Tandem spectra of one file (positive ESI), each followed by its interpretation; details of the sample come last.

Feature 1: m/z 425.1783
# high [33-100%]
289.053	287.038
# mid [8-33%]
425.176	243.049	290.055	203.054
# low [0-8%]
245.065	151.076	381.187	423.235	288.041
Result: C19H30NaO9+; most likely C19H30O9 as [M+Na]+. No structure assigned. Retention 299 s.
Fragment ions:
- 425.176 C19H30NaO9+ precursor
- 245.065 C10H13O7+
- 243.049 C10H11O7+
- 203.054 C8H11O6+
- 151.076 C9H11O2+
Structure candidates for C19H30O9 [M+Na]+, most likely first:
- C=CC(C)(CCC=C(C)C)OC1OC(COC(=O)CC(=O)O)C(O)C(O)C1O: 0.49
- CC(C)=CCCC(C)=CCOC1OC(COC(=O)CC(=O)O)C(O)C(O)C1O: 0.18
- none of these: 0.33

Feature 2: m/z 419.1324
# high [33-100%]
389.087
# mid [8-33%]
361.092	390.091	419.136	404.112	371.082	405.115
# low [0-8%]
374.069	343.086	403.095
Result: C21H23O9+; most likely C21H22O9 as [M+H]+. No structure assigned. This ion alone may not settle the call. Retention 363 s.
Fragment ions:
- 419.136 C21H23O9+ precursor
- 405.115 C20H21O9+
- 389.087 C19H17O9+
- 361.092 C18H17O8+

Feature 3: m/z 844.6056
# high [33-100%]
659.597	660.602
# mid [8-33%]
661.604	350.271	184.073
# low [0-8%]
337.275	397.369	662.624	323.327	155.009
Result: PS 40:2, C46H86NO10P, [M+H]+; phosphatidylserine by its class-specific fragments. Sum composition; the individual chains are not resolved. Retention 530 s.
Fragment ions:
- 660.602 C39H83NO4P+
- 659.597 C43H79O4+

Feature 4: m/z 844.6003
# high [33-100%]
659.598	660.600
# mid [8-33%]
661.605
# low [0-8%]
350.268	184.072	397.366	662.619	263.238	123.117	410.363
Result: C46H87NO10P+; most likely C46H86NO10P as [M+H]+. No structure assigned. Class: Glycerophospholipids. Retention 561 s.
Fragment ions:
- 659.598 C43H79O4+
- 397.366 C25H49O3+
- 350.268 C21H36NO3+
- 184.072 C5H15NO4P+

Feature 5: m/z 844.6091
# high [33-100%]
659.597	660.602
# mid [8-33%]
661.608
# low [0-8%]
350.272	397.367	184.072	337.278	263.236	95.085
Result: Lipid: PS 40:2 (C46H86NO10P, [M+H]+). Retention 562 s.
Fragment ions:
- 660.602 C39H83NO4P+
- 659.597 C43H79O4+
- 397.367 C25H49O3+
- 263.236 C18H31O+

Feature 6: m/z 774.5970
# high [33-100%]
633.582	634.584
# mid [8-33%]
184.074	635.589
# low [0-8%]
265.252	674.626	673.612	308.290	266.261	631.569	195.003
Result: The ion is C43H85NO8P+. Class: Glycerophospholipids. Retention 588 s.
Fragment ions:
- 633.582 C41H77O4+
- 265.252 C18H33O+
- 184.074 C5H15NO4P+

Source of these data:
Source given for the study: food metagenome
MS platform: maXis
Extract: ethanol-water
Method: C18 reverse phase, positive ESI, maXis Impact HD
Material: food
Dataset: GFOP - Food - Plate1-26;28
Repository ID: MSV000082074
